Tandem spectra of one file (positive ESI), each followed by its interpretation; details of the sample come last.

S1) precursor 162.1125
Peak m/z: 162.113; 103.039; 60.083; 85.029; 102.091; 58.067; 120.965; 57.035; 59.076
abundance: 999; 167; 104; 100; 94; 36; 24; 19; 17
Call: The ion is C7H16NO3+. Confidence 1.00. Retention 0.4 min.
Peak formulas, by exact mass: 85.029 C4H5O2+; 102.091 C5H12NO+; 103.039 C4H7O3+; 162.113 precursor

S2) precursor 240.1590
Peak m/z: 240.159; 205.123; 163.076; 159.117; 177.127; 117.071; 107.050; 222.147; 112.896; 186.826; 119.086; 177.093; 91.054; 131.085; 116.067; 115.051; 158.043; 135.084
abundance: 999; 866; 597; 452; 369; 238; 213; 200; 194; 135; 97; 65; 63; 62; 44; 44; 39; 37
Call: The ion is C13H22NO3+. Likely class: Phenylpropanoic acids. Confidence 1.00. Retention 0.4 min.
Peak formulas, by exact mass: 91.054 C7H7+; 107.050 C7H7O+; 117.071 C9H9+; 119.086 C9H11+; 131.085 C10H11+; 159.117 C12H15+; 163.076 C10H11O2+; 205.123 C13H17O2+; 240.159 precursor

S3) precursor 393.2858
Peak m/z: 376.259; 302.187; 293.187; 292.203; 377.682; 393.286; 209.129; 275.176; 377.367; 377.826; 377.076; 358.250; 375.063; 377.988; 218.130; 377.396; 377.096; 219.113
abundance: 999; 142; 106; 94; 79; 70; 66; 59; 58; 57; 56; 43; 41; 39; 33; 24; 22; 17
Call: The ion is C21H37N4O3+. Confidence 0.97. Retention 0.6 min.
Peak formulas, by exact mass: 209.129 C11H17N2O2+; 275.176 C16H23N2O2+; 292.203 C16H26N3O2+; 293.187 C16H25N2O3+; 302.187 C19H26O3+•; 358.250 C21H32N3O2+; 376.259 C21H34N3O3+; 393.286 precursor

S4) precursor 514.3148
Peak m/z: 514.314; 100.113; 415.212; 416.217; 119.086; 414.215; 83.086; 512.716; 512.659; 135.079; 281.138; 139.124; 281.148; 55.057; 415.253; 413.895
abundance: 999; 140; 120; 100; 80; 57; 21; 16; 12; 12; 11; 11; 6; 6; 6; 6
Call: Level 4: C29H38F3N5 | [M+H]+. Retention 0.6 min.
Peak formulas, by exact mass: 83.086 C6H11+; 100.113 C6H14N+; 119.086 C9H11+; 139.124 C8H15N2+; 414.215 C24H27F3N3+; 415.212 C23H26F3N4+; 416.217 C23H27F3N4+•; 514.314 precursor

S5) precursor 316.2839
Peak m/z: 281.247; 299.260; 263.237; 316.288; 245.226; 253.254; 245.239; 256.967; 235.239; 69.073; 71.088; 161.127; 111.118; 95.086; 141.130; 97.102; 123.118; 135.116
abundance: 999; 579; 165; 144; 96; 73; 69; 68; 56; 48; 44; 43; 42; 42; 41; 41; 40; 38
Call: Likely formula C18H34O3 ([M+NH4]+, ion C18H38NO3+). Likely class: Fatty Acyls. Confidence 0.97. Retention 1.1 min.
Peak formulas, by exact mass: 95.086 C7H11+; 97.102 C7H13+; 111.118 C8H15+; 245.226 C18H29+; 253.254 C17H33O+; 263.237 C18H31O+; 281.247 C18H33O2+; 299.260 C18H35O3+; 316.288 precursor
Ranked candidates for C18H34O3 [M+NH4]+: 10-Oxooctadecanoic acid, CCCCCCCCC(=O)CCCCCCCCC(=O)O, p=19%; FA 18:1+1O, CCCCCCCCC1OC1CCCCCCCC(=O)O, p=13%; 9-Oxooctadecanoic acid, CCCCCCCCCC(=O)CCCCCCCC(=O)O, p=10%; 8-oxo-octadecanoic acid, CCCCCCCCCCC(=O)CCCCCCC(=O)O, p=3%; 12-Oxooctadecanoic acid, CCCCCCC(=O)CCCCCCCCCCC(=O)O, p=3%; none of these, p=52%

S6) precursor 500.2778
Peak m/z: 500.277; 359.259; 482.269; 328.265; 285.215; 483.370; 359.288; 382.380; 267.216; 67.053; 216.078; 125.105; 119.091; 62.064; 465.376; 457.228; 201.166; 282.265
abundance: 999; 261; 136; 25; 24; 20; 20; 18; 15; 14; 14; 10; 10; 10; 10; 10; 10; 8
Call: Lipid: LPE 20:5 (C25H42NO7P, [M+H]+). The chain is known only by its carbons and double bonds. Retention 1.1 min.
Peak formulas, by exact mass: 216.078 C9H15NO3P+; 328.265 C22H34NO+; 359.259 C23H35O3+; 482.269 C25H41NO6P+; 500.277 precursor

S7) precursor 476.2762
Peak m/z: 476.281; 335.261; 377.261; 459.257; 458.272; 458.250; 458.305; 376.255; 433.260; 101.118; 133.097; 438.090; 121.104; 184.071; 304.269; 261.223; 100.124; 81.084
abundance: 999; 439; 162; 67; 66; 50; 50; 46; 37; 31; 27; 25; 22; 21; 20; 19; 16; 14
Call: LPE 18:3, C23H42NO7P, [M+H]+; lysophosphatidylethanolamine by its class-specific fragments. Retention 1.2 min.
Peak formulas, by exact mass: 261.223 C18H29O+; 476.281 precursor

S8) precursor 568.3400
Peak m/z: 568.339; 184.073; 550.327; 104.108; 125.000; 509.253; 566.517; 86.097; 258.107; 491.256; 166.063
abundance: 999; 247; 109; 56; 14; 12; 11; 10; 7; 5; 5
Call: [M+H]+ of LPC 22:6, C30H50NO7P (rule-based lipid annotation). Retention 1.3 min.
Peak formulas, by exact mass: 86.097 C5H12N+; 104.108 C5H14NO+; 125.000 C2H6O4P+; 184.073 C5H15NO4P+; 568.339 precursor

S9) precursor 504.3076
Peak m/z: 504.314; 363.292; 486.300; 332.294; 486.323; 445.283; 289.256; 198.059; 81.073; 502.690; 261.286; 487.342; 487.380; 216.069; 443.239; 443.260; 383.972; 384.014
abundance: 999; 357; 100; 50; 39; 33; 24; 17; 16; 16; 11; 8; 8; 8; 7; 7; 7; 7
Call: lysophosphatidylethanolamine; LPE 20:3; C25H46NO7P; [M+H]+. Retention 1.7 min.
Peak formulas, by exact mass: 332.294 C22H38NO+; 486.300 C25H45NO6P+; 504.314 precursor

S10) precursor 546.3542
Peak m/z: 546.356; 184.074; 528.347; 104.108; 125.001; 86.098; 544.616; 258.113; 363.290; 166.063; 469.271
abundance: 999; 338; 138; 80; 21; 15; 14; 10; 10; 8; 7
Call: lysophosphatidylcholine; LPC 20:3; C28H52NO7P; [M+H]+. Double-bond position and branching are not determined. Retention 1.7 min.
Peak formulas, by exact mass: 86.098 C5H12N+; 125.001 C2H6O4P+; 184.074 C5H15NO4P+; 528.347 C28H51NO6P+; 546.356 precursor

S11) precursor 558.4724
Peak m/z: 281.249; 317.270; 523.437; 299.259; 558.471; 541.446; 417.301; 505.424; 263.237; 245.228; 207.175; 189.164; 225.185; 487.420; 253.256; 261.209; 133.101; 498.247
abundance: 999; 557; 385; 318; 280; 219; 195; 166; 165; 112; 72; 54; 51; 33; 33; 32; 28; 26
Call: Ion formula probably C32H64NO6+. Confidence 0.89. Retention 1.9 min.
Peak formulas, by exact mass: 189.164 C14H21+; 207.175 C14H23O+; 225.185 C14H25O2+; 245.228 C18H29+; 263.237 C18H31O+; 281.249 C18H33O2+; 299.259 C18H35O3+; 317.270 C18H37O4+; 505.424 C32H57O4+; 523.437 C32H59O5+; 541.446 C32H61O6+; 558.471 precursor

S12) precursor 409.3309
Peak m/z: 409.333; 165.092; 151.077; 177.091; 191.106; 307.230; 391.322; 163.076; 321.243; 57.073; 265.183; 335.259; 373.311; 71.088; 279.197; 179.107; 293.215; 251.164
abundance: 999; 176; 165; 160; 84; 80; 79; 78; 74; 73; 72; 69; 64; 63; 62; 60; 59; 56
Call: Formula only (level 4): ion C25H45O4+; adduct uncertain. Retention 2.0 min.
Peak formulas, by exact mass: 151.077 C9H11O2+; 163.076 C10H11O2+; 165.092 C10H13O2+; 177.091 C11H13O2+; 179.107 C11H15O2+; 191.106 C12H15O2+; 251.164 C15H23O3+; 279.197 C17H27O3+; 321.243 C20H33O3+; 335.259 C21H35O3+; 373.311 C25H41O2+; 391.322 C25H43O3+; 409.333 precursor

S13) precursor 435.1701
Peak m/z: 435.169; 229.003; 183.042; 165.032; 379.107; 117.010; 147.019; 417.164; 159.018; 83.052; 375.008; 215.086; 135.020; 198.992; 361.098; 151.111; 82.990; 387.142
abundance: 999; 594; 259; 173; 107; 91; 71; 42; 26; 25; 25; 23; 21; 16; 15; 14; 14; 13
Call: Likely formula C19H32O7P2 ([M+H]+, ion C19H33O7P2+). Likely class: Benzene and substituted derivatives. Confidence 0.94. Retention 2.0 min.
Peak formulas, by exact mass: 165.032 C5H10O4P+; 229.003 C5H11O6P2+; 379.107 C15H25O7P2+; 435.169 precursor
Ranked candidates for C19H32O7P2 [M+H]+: CC(C)(C)c1ccc(OP2OCC(CO)(COP(O)O)CO2)c(C(C)(C)C)c1 (in silico), p=20%; none of these, p=80%

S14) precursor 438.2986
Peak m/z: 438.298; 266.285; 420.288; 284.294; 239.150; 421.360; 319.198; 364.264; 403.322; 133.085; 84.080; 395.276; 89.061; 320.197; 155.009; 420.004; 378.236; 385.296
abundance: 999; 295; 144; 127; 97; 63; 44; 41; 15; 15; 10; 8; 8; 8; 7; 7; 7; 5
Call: Lipid LPE O-16:1 (C21H44NO6P, [M+H]+); chains and positions are not fixed. Confidence 0.90. Retention 2.1 min.
Peak formulas, by exact mass: 266.285 C18H36N+; 284.294 C18H38NO+; 420.288 C21H43NO5P+; 438.298 precursor

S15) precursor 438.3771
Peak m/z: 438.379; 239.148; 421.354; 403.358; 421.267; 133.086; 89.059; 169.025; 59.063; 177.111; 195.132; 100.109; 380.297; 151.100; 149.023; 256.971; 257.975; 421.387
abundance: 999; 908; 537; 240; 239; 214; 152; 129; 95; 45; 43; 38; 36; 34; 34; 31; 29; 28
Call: Likely formula C23H48O6 ([M+NH4]+, ion C23H52NO6+). Confidence 0.97. Retention 3.0 min.
Peak formulas, by exact mass: 239.148 C10H23O6+; 421.354 C23H49O6+; 438.379 precursor
Ranked candidates for C23H48O6 [M+NH4]+: 2-[2-[2-[2-(2-tridecoxyethoxy)ethoxy]ethoxy]ethoxy]ethanol, CCCCCCCCCCCCCOCCOCCOCCOCCOCCO, p=38%; none of these, p=62%

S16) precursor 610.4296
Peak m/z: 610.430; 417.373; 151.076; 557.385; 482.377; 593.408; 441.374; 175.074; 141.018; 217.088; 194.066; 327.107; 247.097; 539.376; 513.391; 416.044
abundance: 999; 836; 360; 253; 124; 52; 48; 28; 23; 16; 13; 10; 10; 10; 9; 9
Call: Likely formula C34H56O8 ([M+NH4]+, ion C34H60NO8+). Confidence 1.00. Retention 3.1 min.
Peak formulas, by exact mass: 151.076 C9H11O2+; 417.373 C28H49O2+; 441.374 C30H49O2+; 482.377 C32H50O3+•; 557.385 C34H53O6+; 593.408 C34H57O8+; 610.430 precursor
Ranked candidates for C34H56O8 [M+NH4]+: Cc1c(OC2OC(C(=O)O)C(O)C(O)C2O)cc2c(c1C)OC(C)(CCCC(C)CCCC(C)CCCC(C)C)CC2 (in silico), p=19%; none of these, p=81%

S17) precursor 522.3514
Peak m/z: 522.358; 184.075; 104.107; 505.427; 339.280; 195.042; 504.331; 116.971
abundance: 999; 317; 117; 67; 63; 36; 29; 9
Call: The ion is C26H53NO7P+. Confidence 1.00. Retention 3.2 min.
Peak formulas, by exact mass: 104.107 C5H14NO+; 184.075 C5H15NO4P+; 195.042 C6H12O5P+; 522.358 precursor

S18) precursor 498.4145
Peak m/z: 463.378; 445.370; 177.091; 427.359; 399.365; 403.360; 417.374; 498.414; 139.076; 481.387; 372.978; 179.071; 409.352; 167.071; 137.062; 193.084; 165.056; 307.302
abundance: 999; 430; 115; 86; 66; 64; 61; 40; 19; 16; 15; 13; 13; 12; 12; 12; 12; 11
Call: The ion is C29H56NO5+. Confidence 1.00. Retention 3.5 min.
Peak formulas, by exact mass: 177.091 C11H13O2+; 399.365 C28H47O+; 403.360 C27H47O2+; 417.374 C28H49O2+; 427.359 C29H47O2+; 445.370 C29H49O3+; 463.378 C29H51O4+; 498.414 precursor

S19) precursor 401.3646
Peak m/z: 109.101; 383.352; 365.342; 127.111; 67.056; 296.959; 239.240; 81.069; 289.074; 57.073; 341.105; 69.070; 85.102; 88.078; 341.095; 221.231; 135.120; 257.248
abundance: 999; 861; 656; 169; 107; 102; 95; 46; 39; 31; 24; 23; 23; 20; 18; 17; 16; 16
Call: Likely formula C24H48O4 ([M+H]+, ion C24H49O4+). Likely class: Fatty Acyls. Confidence 0.99. Retention 3.7 min.
Peak formulas, by exact mass: 109.101 C8H13+; 127.111 C8H15O+; 365.342 C24H45O2+; 383.352 C24H47O3+

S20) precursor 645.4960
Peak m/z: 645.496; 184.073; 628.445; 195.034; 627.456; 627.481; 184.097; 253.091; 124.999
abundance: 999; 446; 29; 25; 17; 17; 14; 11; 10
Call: SM 30:2;O2, C35H69N2O6P, [M+H]+; sphingomyelin by its class-specific fragments. Sum composition; the individual chains are not resolved. Retention 3.8 min.

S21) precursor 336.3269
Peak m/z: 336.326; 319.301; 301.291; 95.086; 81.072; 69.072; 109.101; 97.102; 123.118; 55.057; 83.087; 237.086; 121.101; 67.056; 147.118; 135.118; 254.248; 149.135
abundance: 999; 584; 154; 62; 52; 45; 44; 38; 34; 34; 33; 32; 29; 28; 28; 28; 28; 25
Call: The ion is C22H42NO+. Confidence 0.99. Retention 3.9 min.
Peak formulas, by exact mass: 83.087 C6H11+; 95.086 C7H11+; 97.102 C7H13+; 109.101 C8H13+; 121.101 C9H13+; 135.118 C10H15+; 254.248 C16H32NO+; 301.291 C22H37+; 319.301 C22H39O+; 336.326 precursor

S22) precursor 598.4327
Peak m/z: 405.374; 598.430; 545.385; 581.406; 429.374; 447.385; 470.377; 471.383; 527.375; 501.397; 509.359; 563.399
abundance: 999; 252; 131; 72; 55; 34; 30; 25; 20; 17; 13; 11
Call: Likely formula C33H56O8 ([M+NH4]+, ion C33H60NO8+). Confidence 0.95. Retention 3.9 min.
Peak formulas, by exact mass: 405.374 C27H49O2+; 429.374 C29H49O2+; 545.385 C33H53O6+; 581.406 C33H57O8+; 598.430 precursor
Ranked candidates for C33H56O8 [M+NH4]+: CCCCCCCCCCCCCCCCCCCCCc1cc(O)cc(OC2OC(C(=O)O)C(O)C(O)C2O)c1 (in silico), p=21%; none of these, p=79%

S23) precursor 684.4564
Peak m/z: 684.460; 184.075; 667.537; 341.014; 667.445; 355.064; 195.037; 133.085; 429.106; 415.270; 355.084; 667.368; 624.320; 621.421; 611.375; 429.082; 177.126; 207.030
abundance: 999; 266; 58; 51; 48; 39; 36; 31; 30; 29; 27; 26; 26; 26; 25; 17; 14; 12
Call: The ion is best explained as C37H67NO8P+. Retention 4.3 min.
Peak formulas, by exact mass: 184.075 C5H15NO4P+; 207.030 C10H7O5+; 611.375 C33H56O8P+; 684.460 precursor

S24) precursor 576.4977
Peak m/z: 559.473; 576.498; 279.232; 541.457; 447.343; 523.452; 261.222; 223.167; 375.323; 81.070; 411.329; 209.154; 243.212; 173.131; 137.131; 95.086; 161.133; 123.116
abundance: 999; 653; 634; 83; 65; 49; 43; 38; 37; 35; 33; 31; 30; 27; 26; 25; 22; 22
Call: Likely formula C36H62O4 ([M+NH4]+, ion C36H66NO4+). Likely class: Fatty Acyls. Confidence 0.97. Retention 4.3 min.
Peak formulas, by exact mass: 261.222 C18H29O+; 279.232 C18H31O2+; 523.452 C36H59O2+; 559.473 C36H63O4+; 576.498 precursor

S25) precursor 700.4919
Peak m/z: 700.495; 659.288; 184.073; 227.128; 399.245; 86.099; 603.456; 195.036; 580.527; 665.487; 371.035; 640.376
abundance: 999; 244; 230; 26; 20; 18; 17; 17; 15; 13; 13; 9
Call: Lipid: PC 30:3 (C38H70NO8P, [M+H]+). Retention 4.5 min.
Peak formulas, by exact mass: 184.073 C5H15NO4P+; 227.128 C12H19O4+; 603.456 C37H64O4P+; 700.495 precursor

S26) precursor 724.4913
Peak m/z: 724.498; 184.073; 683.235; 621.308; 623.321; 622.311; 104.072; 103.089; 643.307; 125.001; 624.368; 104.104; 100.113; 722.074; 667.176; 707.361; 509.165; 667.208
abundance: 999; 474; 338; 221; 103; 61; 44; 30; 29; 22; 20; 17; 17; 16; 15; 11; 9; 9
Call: Level 3: PC 32:5 | C40H70NO8P | [M+H]+. Sum composition; the individual chains are not resolved. Retention 4.8 min.
Peak formulas, by exact mass: 125.001 C2H6O4P+; 184.073 C5H15NO4P+; 624.368 C33H55NO8P+; 724.498 precursor

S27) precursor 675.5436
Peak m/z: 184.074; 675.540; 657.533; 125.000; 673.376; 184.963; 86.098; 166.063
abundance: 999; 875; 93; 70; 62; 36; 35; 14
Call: [M+H]+ of SM 32:1;O2, C37H75N2O6P (rule-based lipid annotation). Retention 5.2 min.
Peak formulas, by exact mass: 125.000 C2H6O4P+; 184.074 C5H15NO4P+; 657.533 C37H74N2O5P+; 675.540 precursor

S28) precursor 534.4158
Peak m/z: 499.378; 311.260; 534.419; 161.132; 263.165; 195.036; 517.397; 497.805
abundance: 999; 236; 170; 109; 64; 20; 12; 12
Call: Likely formula C32H52O5 ([M+NH4]+, ion C32H56NO5+). Likely class: Prenol lipids. Confidence 0.98. Retention 5.3 min.
Peak formulas, by exact mass: 161.132 C12H17+; 263.165 C16H23O3+; 311.260 C19H35O3+; 499.378 C32H51O4+; 534.419 precursor

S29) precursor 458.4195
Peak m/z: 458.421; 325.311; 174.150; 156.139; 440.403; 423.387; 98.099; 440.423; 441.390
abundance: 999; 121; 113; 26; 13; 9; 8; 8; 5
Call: Likely formula C27H55NO4 ([M+H]+, ion C27H56NO4+). Confidence 0.94. Retention 5.3 min.
Peak formulas, by exact mass: 156.139 C9H18NO+; 174.150 C9H20NO2+; 325.311 C21H41O2+; 458.421 precursor
Ranked candidates for C27H55NO4 [M+H]+: CCCCCCCCCCCCCCCCCC(=O)OC(C)CN(CC(C)O)CC(C)O (in silico), p=10%; none of these, p=90%

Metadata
Source: Homo sapiens
Study design: Plasma from patients with treatment-resistant depression undergoing electroconvulsive therapy was profiled by untargeted LC-MS. Samples were taken before the first ECT treatment and about 3 weeks later, before the tenth treatment, to look for biomarkers of treatment response.
Clinical group: treatment-resistant depression
Material: blood plasma
Method: QTOF positive mode
Treatment: electroconvulsive therapy
Time: about 3 weeks, before tenth ECT
Project: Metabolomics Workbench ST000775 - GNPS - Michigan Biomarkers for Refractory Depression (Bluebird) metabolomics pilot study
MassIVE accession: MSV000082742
